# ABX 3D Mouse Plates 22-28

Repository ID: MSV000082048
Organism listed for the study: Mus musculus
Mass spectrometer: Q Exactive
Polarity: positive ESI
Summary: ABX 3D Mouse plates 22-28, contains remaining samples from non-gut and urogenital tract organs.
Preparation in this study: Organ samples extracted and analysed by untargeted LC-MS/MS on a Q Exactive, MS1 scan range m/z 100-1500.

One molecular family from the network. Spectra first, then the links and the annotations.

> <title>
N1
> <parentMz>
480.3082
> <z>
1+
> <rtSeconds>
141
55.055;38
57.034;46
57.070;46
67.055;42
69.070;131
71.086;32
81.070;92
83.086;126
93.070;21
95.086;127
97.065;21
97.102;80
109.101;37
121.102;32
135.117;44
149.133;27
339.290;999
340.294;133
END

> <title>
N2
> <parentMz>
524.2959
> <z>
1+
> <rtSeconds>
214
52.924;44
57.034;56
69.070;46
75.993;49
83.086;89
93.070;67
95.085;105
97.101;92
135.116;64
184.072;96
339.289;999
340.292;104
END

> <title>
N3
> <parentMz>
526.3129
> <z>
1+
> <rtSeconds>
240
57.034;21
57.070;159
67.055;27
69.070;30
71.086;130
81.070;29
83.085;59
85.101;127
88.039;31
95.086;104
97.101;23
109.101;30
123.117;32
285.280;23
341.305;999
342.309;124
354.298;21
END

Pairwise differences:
N2 = N1 +CO2 (43.988)
N3 = N2 +H2 (2.017)

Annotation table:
N1: Fragment formulas: 339.290 C21H39O3+, 69.070 C5H9+. [M+H]+ of LPE 18:1, C23H46NO7P (rule-based lipid annotation). The chain is known only by its carbons and double bonds.
N2: The ion is C24H47NO9P+. Class: Glycerophospholipids.
N3: The ion is C24H49NO9P+. Class: Glycerophospholipids.
